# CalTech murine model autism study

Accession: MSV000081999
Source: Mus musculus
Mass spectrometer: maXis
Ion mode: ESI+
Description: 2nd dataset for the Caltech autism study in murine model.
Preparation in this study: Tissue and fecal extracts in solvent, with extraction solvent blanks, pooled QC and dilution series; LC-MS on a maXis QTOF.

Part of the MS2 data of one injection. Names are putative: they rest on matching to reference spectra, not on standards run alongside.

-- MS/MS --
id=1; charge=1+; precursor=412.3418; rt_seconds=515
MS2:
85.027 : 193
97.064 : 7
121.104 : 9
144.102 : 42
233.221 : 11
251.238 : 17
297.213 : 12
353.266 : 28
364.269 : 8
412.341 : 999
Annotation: Level 3: CAR 17:1 | C24H45NO4 | [M+H]+.
Assigned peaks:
  412.341 C24H46NO4+ precursor
  353.266 C21H37O4+ (loss of C3H9N)
  144.102 C7H14NO2+
  85.027 C4H5O2+

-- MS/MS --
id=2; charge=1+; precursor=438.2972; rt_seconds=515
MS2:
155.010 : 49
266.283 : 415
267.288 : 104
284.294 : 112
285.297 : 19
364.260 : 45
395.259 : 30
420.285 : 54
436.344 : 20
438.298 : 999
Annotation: [M+H]+ of C21H44NO6P. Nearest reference: LPE O-16:1; the fit is partial.
Assigned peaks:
  438.298 C21H45NO6P+ precursor
  420.285 C21H43NO5P+ (loss of H2O)
  364.260 C18H39NO4P+ (loss of C3H6O2)
  284.294 C18H38NO+
  266.283 C18H36N+
  155.010 C3H8O5P+

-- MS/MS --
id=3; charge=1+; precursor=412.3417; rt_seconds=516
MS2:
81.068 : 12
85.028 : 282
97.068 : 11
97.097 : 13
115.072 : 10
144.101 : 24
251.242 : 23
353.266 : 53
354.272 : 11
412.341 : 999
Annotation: Level 3: CAR 17:1 | C24H45NO4 | [M+H]+.
Assigned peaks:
  412.341 C24H46NO4+ precursor
  353.266 C21H37O4+ (loss of C3H9N)
  144.101 C7H14NO2+
  85.028 C4H5O2+

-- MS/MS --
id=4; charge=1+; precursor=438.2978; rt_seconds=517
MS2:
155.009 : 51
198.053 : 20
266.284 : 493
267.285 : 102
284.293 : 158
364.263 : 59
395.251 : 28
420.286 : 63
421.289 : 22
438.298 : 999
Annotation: C21H44NO6P, [M+H]+: LPE O-16:1 or an isomer (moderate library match).
Assigned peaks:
  438.298 C21H45NO6P+ precursor
  420.286 C21H43NO5P+ (loss of H2O)
  284.293 C18H38NO+
  266.284 C18H36N+
  155.009 C3H8O5P+

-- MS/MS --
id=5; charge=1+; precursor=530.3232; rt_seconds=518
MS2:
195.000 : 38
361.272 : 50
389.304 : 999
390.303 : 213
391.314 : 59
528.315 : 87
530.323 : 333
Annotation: LPE 22:4, C27H48NO7P, [M+H]+; lysophosphatidylethanolamine by its class-specific fragments.
Assigned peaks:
  530.323 C27H49NO7P+ precursor
  389.304 C25H41O3+
  361.272 C23H37O3+

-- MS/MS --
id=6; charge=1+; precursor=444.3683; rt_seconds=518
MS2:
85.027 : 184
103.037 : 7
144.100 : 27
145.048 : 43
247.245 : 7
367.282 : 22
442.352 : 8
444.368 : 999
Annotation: Level 3: CAR 18:0;O | C25H49NO5 | [M+H]+.
Assigned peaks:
  444.368 C25H50NO5+ precursor
  367.282 C22H39O4+ (loss of C3H11NO)
  145.048 C6H9O4+
  144.100 C7H14NO2+
  85.027 C4H5O2+

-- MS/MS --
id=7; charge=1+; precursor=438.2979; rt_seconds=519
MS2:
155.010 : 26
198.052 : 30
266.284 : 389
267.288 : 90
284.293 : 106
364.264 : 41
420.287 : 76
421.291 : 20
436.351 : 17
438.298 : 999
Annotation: Tentative: LPE O-16:1 (C21H44NO6P, [M+H]+).
Assigned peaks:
  438.298 C21H45NO6P+ precursor
  420.287 C21H43NO5P+ (loss of H2O)
  284.293 C18H38NO+
  266.284 C18H36N+
  198.052 C5H13NO5P+
  155.010 C3H8O5P+

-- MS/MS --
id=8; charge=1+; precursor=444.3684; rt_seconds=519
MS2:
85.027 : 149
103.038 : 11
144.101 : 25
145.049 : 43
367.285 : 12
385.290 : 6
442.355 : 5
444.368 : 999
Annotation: CAR 18:0;O, C25H49NO5, [M+H]+; acylcarnitine by its class-specific fragments. The places of the oxygens and of any double bond are not determined.
Assigned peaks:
  444.368 C25H50NO5+ precursor
  367.285 C22H39O4+ (loss of C3H11NO)
  145.049 C6H9O4+
  144.101 C7H14NO2+
  103.038 C4H7O3+
  85.027 C4H5O2+

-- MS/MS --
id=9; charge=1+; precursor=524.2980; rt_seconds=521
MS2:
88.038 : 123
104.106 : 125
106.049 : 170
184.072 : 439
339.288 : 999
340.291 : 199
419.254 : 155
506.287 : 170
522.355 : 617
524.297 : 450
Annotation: Likely formula C24H46NO9P ([M+H]+, ion C24H47NO9P+).
Assigned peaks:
  524.297 C24H47NO9P+ precursor
  506.287 C24H45NO8P+ (loss of H2O)
  419.254 C21H40O6P+
  339.288 C21H39O3+
  184.072 C5H15NO4P+
  106.049 C3H8NO3+
  104.106 C5H14NO+
  88.038 C3H6NO2+

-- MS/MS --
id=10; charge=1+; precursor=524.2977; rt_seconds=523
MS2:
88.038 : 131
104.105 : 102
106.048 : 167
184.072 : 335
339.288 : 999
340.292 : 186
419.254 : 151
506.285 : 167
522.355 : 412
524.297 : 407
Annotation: Likely formula C24H46NO9P ([M+H]+, ion C24H47NO9P+). Class: Glycerophospholipids.
Assigned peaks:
  524.297 C24H47NO9P+ precursor
  506.285 C24H45NO8P+ (loss of H2O)
  419.254 C21H40O6P+
  339.288 C21H39O3+
  184.072 C5H15NO4P+
  106.048 C3H8NO3+
  104.105 C5H14NO+
  88.038 C3H6NO2+

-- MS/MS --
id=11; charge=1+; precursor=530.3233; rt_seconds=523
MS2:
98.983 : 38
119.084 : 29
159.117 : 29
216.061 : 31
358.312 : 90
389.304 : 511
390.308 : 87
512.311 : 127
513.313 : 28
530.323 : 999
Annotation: LPE 22:4, C27H48NO7P, [M+H]+; lysophosphatidylethanolamine by its class-specific fragments. Double-bond position and branching are not determined.
Assigned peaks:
  530.323 C27H49NO7P+ precursor
  512.311 C27H47NO6P+ (loss of H2O)
  389.304 C25H41O3+
  216.061 C5H15NO6P+
  159.117 C12H15+
  119.084 C9H11+
  98.983 H4O4P+

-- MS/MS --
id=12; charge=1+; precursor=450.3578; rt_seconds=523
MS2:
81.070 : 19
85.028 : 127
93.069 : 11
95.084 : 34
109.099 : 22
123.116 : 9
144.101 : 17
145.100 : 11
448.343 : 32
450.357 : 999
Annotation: Ion formula C27H48NO4+; adduct and structure open.
Assigned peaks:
  450.357 C27H48NO4+ precursor
  145.100 C11H13+
  144.101 C7H14NO2+
  123.116 C9H15+
  109.099 C8H13+
  95.084 C7H11+
  93.069 C7H9+
  85.028 C4H5O2+
  81.070 C6H9+

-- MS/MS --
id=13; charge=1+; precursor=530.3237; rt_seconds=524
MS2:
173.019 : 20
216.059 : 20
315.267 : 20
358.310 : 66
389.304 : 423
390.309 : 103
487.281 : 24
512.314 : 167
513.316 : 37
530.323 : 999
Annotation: Level 3: C27H48NO7P | [M+H]+ | LPE 22:4 or isomer.
Assigned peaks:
  530.323 C27H49NO7P+ precursor
  389.304 C25H41O3+
  358.310 C24H40NO+
  315.267 C22H35O+
  173.019 C3H10O6P+

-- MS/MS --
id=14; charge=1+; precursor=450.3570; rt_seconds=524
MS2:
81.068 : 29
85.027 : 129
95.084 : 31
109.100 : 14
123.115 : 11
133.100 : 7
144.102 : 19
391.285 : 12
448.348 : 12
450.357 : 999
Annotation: [M+H]+ of CAR 20:3, C27H47NO4 (rule-based lipid annotation).
Assigned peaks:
  450.357 C27H48NO4+ precursor
  391.285 C24H39O4+ (loss of C3H9N)
  144.102 C7H14NO2+
  133.100 C10H13+
  123.115 C9H15+
  109.100 C8H13+
  95.084 C7H11+
  85.027 C4H5O2+
  81.068 C6H9+

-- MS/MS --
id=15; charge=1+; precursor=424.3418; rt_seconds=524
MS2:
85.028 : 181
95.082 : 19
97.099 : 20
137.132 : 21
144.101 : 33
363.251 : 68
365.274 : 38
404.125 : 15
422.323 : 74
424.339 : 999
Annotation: Ion formula C25H46NO4+; adduct and structure open.
Assigned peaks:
  424.339 C25H46NO4+ precursor
  144.101 C7H14NO2+
  137.132 C10H17+
  85.028 C4H5O2+

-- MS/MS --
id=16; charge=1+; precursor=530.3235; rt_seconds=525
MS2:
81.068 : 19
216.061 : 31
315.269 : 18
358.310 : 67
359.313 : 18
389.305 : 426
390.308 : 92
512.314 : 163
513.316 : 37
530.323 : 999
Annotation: lysophosphatidylethanolamine; LPE 22:4; C27H48NO7P; [M+H]+.
Assigned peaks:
  530.323 C27H49NO7P+ precursor
  512.314 C27H47NO6P+ (loss of H2O)
  389.305 C25H41O3+
  358.310 C24H40NO+
  216.061 C5H15NO6P+

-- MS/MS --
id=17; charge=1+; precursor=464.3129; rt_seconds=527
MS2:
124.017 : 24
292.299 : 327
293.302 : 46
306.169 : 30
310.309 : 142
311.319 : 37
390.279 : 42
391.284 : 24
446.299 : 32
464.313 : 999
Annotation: Level 3: C23H46NO6P | [M+H]+ | LPE O-18:2 or isomer. The chain is known only by its carbons and double bonds.
Assigned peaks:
  464.313 C23H47NO6P+ precursor
  446.299 C23H45NO5P+ (loss of H2O)
  310.309 C20H40NO+
  292.299 C20H38N+

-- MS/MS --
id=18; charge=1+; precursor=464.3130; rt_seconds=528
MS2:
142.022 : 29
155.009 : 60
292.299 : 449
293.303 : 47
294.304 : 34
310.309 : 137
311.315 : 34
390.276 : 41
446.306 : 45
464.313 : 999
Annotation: [M+H]+ of C23H46NO6P. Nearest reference: LPE O-18:2; the fit is partial.
Assigned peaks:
  464.313 C23H47NO6P+ precursor
  390.276 C20H41NO4P+ (loss of C3H6O2)
  310.309 C20H40NO+
  292.299 C20H38N+
  155.009 C3H8O5P+

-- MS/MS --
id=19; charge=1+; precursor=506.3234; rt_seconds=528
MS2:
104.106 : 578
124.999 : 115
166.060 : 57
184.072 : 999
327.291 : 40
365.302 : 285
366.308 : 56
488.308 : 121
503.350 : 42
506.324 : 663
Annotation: Ion formula C25H49NO7P+; adduct and structure open.
Assigned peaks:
  506.324 C25H49NO7P+ precursor
  488.308 C25H47NO6P+ (loss of H2O)
  365.302 C23H41O3+
  184.072 C5H15NO4P+
  124.999 C2H6O4P+
  104.106 C5H14NO+

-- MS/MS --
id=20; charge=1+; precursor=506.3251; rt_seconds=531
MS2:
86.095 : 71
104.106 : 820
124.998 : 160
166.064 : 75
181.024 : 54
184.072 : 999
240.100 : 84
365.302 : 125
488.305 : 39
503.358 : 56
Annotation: Ion formula C25H49NO7P+; adduct and structure open.
Assigned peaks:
  365.302 C23H41O3+
  240.100 C15H14NO2+
  184.072 C5H15NO4P+
  181.024 C5H10O5P+
  166.064 C12H8N+
  124.998 C2H6O4P+
  104.106 C5H14NO+
  86.095 C5H12N+

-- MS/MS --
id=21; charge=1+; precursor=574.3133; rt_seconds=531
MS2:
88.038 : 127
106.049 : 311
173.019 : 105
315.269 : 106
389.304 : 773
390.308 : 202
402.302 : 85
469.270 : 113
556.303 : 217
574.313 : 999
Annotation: Lipid LPS 22:4 (C28H48NO9P, [M+H]+); chains and positions are not fixed.
Assigned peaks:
  574.313 C28H49NO9P+ precursor
  556.303 C28H47NO8P+ (loss of H2O)
  469.270 C25H42O6P+
  389.304 C25H41O3+
  173.019 C3H10O6P+
  106.049 C3H8NO3+
  88.038 C3H6NO2+

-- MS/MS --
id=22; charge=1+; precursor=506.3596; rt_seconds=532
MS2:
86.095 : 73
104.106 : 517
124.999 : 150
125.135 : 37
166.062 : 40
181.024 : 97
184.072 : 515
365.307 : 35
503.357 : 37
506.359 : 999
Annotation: Lipid LPC O-18:2 (C26H52NO6P, [M+H]+); chains and positions are not fixed.
Assigned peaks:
  506.359 C26H53NO6P+ precursor
  184.072 C5H15NO4P+
  181.024 C5H10O5P+
  166.062 C5H13NO3P+
  124.999 C2H6O4P+
  104.106 C5H14NO+
  86.095 C5H12N+

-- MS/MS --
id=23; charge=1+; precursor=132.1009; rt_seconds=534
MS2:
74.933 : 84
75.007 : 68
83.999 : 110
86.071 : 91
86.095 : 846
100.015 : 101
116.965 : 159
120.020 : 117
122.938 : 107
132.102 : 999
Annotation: Likely formula C6H13NO2 ([M+H]+, ion C6H14NO2+).
Candidates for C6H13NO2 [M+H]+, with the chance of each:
  Leucine, CC(C)CC(N)C(=O)O 0.15
  Isoleucine, CCC(C)C(N)C(=O)O 0.05
  none of these 0.80
Assigned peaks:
  132.102 C6H14NO2+ precursor
  86.095 C5H12N+ (loss of CH2O2)

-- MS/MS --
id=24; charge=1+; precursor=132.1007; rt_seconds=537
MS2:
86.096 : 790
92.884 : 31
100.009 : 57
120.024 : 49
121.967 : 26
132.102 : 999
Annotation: Likely formula C6H13NO2 ([M+H]+, ion C6H14NO2+).
Candidates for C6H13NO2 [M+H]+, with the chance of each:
  Isoleucine, CCC(C)C(N)C(=O)O 0.27
  Leucine, CC(C)CC(N)C(=O)O 0.04
  none of these 0.69
Assigned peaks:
  132.102 C6H14NO2+ precursor
  86.096 C5H12N+ (loss of CH2O2)

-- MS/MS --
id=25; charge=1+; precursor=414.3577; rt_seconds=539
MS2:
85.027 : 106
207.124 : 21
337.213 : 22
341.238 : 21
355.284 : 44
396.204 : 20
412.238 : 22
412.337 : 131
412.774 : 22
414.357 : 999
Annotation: Level 3: CAR 17:0 | C24H47NO4 | [M+H]+. Branching and the place of the chain on the backbone are not determined.
Assigned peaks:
  414.357 C24H48NO4+ precursor
  355.284 C21H39O4+ (loss of C3H9N)
  85.027 C4H5O2+

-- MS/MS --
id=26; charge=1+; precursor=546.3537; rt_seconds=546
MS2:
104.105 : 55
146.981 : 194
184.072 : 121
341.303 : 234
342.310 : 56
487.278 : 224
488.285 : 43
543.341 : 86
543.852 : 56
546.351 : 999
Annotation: Lipid LPC 18:0 or its isomer PC O-18:0 (C26H54NO7P, [M+Na]+); chains and positions are not fixed. Another ion of the same compound would help confirm this.
Assigned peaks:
  546.351 C26H54NNaO7P+ precursor
  487.278 C23H45NaO7P+ (loss of C3H9N)
  341.303 C21H41O3+
  146.981 C2H5NaO4P+

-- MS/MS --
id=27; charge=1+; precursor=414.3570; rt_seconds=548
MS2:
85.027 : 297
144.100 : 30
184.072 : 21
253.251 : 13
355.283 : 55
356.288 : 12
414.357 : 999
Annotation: [M+H]+ of CAR 17:0, C24H47NO4 (rule-based lipid annotation).
Assigned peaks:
  414.357 C24H48NO4+ precursor
  355.283 C21H39O4+ (loss of C3H9N)
  253.251 C17H33O+
  144.100 C7H14NO2+
  85.027 C4H5O2+

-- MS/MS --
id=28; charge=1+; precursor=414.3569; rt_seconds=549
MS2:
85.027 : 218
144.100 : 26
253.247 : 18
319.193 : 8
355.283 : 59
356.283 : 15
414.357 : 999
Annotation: CAR 17:0, C24H47NO4, [M+H]+; acylcarnitine by its class-specific fragments.
Assigned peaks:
  414.357 C24H48NO4+ precursor
  355.283 C21H39O4+ (loss of C3H9N)
  144.100 C7H14NO2+
  85.027 C4H5O2+

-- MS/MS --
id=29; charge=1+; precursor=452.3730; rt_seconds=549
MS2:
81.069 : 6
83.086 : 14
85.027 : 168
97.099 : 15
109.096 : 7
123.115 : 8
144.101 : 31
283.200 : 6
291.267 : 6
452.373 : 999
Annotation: Ion formula C27H50NO4+; adduct and structure open. Class: Fatty Acyls.
Assigned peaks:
  452.373 C27H50NO4+ precursor
  144.101 C7H14NO2+
  123.115 C9H15+
  85.027 C4H5O2+
  83.086 C6H11+

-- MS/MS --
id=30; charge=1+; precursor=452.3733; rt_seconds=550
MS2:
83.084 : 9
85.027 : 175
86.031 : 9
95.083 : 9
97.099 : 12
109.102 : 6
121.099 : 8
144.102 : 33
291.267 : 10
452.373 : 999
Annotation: Lipid: CAR 20:2 (C27H49NO4, [M+H]+).
Assigned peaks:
  452.373 C27H50NO4+ precursor
  291.267 C20H35O+
  144.102 C7H14NO2+
  121.099 C9H13+
  97.099 C7H13+
  85.027 C4H5O2+
  83.084 C6H11+

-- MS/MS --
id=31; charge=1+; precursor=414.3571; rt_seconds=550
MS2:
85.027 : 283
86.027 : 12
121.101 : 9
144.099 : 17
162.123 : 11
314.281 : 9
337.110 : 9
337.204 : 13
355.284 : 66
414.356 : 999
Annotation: Level 3: CAR 17:0 | C24H47NO4 | [M+H]+.
Assigned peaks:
  414.356 C24H48NO4+ precursor
  355.284 C21H39O4+ (loss of C3H9N)
  85.027 C4H5O2+

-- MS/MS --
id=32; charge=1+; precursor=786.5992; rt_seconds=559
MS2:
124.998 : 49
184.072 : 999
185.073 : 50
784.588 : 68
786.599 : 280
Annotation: Lipid: PC 36:2 (C44H84NO8P, [M+H]+).
Assigned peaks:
  786.599 C44H85NO8P+ precursor
  184.072 C5H15NO4P+
  124.998 C2H6O4P+

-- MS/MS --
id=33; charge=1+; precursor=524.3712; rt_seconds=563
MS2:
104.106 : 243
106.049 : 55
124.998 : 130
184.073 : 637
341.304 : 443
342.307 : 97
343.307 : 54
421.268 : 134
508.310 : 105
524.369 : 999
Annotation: [M+H]+ of LPC 18:0, C26H54NO7P (rule-based lipid annotation).
Assigned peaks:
  524.369 C26H55NO7P+ precursor
  421.268 C21H42O6P+
  341.304 C21H41O3+
  124.998 C2H6O4P+
  106.049 C3H8NO3+
  104.106 C5H14NO+

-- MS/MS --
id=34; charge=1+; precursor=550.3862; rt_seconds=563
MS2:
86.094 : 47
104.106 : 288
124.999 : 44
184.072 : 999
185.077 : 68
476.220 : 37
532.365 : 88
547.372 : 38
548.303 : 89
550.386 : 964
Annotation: Lipid: LPC 20:1 (C28H56NO7P, [M+H]+). Double-bond position and branching are not determined.
Assigned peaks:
  550.386 C28H57NO7P+ precursor
  184.072 C5H15NO4P+
  124.999 C2H6O4P+
  104.106 C5H14NO+
  86.094 C5H12N+

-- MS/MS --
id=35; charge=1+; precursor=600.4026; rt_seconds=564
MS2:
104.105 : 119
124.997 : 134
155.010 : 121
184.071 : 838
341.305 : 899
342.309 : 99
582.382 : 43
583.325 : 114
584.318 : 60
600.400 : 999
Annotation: [M+H]+ of LPC 24:4, C32H58NO7P (rule-based lipid annotation).
Assigned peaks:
  600.400 C32H59NO7P+ precursor
  184.071 C5H15NO4P+
  104.105 C5H14NO+

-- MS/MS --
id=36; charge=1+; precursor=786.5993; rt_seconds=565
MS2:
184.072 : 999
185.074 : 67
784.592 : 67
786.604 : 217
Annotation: PC 36:2, C44H84NO8P, [M+H]+; phosphatidylcholine by its class-specific fragments. Only the total of carbons and double bonds is known.
Assigned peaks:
  786.604 C44H85NO8P+ precursor
  184.072 C5H15NO4P+

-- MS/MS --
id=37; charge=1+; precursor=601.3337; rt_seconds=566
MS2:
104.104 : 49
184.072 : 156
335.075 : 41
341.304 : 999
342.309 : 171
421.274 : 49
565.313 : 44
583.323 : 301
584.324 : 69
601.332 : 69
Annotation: Lipid LPI 18:0 (C27H53O12P, [M+H]+); chains and positions are not fixed.
Assigned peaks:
  601.332 C27H54O12P+ precursor
  583.323 C27H52O11P+ (loss of H2O)
  565.313 C27H50O10P+ (loss of 2 H2O)
  421.274 C21H41O8+
  341.304 C21H41O3+

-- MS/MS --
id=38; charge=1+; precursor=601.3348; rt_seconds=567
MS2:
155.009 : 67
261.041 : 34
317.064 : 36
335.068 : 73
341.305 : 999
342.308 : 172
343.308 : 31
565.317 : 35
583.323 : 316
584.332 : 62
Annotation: Lipid LPI 18:0 (C27H53O12P, [M+H]+); chains and positions are not fixed.
Assigned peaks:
  583.323 C27H52O11P+ (loss of H2O)
  341.305 C21H41O3+
  155.009 C3H8O5P+
